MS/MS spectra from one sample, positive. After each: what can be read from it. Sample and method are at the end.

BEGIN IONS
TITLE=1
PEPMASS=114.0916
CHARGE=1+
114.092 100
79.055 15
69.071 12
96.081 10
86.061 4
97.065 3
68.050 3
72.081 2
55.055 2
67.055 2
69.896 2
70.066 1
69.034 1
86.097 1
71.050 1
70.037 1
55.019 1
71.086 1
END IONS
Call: Peaks explained: 97.065 C6H9O+, 96.081 C6H10N+, 86.061 C4H8NO+, 79.055 C6H7+, 69.071 C5H9+, 68.050 C4H6N+. Ion formula C6H12NO+; adduct and structure open. RT 12 s.

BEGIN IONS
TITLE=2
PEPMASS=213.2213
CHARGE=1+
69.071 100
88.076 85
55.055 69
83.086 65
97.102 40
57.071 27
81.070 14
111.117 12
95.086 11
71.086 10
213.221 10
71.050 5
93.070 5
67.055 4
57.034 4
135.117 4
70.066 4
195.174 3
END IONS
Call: C14H29O+; most likely C14H28O as [M+H]+. No structure assigned. Class: Fatty Acyls. RT 3 s.

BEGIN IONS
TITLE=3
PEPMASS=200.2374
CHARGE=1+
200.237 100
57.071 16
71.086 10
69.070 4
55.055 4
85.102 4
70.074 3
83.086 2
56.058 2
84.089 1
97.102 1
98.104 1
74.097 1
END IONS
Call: Ion formula C13H30N+; adduct and structure open. Class: Organonitrogen compounds. RT 13 s.

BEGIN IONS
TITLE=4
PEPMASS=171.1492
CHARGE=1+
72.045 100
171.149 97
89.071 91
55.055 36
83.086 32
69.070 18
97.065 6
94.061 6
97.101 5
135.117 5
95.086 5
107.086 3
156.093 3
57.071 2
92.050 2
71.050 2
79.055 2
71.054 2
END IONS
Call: Main product ions: 97.065 C6H9O+, 89.071 C3H9N2O+, 83.086 C6H11+, 72.045 C3H6NO+, 69.070 C5H9+, 55.055 C4H7+. C9H19N2O+; most likely C9H18N2O as [M+H]+. No structure assigned. RT 1 s.
Candidates for C9H18N2O [M+H]+, with the chance of each: 3-Cyclohexyl-1,1-dimethylurea, CN(C)C(=O)NC1CCCCC1 (0.24) | other (0.76)

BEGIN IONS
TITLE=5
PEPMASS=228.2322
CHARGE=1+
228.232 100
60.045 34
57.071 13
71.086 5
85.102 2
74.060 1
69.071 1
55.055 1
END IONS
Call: Main product ions: 60.045 C2H6NO+, 57.071 C4H9+. C14H30NO+; most likely C14H29NO as [M+H]+. No structure assigned. RT 12 s.
Candidates for C14H29NO [M+H]+, with the chance of each: N-dodecylacetamide, CCCCCCCCCCCCNC(C)=O (0.48) | other (0.52)

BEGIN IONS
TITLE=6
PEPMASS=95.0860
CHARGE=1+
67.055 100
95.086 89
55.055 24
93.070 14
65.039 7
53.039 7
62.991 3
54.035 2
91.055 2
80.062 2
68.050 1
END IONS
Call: Main product ions: 67.055 C5H7+, 65.039 C5H5+, 55.055 C4H7+, 53.039 C4H5+. Ion formula C7H11+; adduct and structure open. RT 3 s.

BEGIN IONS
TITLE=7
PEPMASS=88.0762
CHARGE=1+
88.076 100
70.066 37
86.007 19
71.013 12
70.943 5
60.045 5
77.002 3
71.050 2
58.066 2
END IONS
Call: C4H10NO+; most likely C4H9NO as [M+H]+. No structure assigned. RT 22 s.
Candidates for C4H9NO [M+H]+, with the chance of each: 2-(1-Aziridinyl)ethanol, OCCN1CC1 (0.35) | Dimethylacetamide, CC(=O)N(C)C (0.06) | Butyramide, CCCC(N)=O (0.05) | Morpholine, C1COCCN1 (0.03) | other (0.51)

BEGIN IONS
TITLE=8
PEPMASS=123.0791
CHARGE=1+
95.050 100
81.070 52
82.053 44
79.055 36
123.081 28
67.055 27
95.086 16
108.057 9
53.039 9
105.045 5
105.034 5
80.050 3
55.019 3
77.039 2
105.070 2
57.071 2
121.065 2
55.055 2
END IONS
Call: Assigned ions: 95.050 C6H7O+, 81.070 C6H9+, 79.055 C6H7+, 67.055 C5H7+. Ion formula C8H11O+; adduct and structure open. RT 13 s.

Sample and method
Acquired on: Q Exactive
Study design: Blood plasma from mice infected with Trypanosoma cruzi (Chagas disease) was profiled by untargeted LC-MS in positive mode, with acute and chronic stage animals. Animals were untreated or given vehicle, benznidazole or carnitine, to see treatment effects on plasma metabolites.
Sample: run type: blank; method: polar C18, positive mode, Q Exactive
Data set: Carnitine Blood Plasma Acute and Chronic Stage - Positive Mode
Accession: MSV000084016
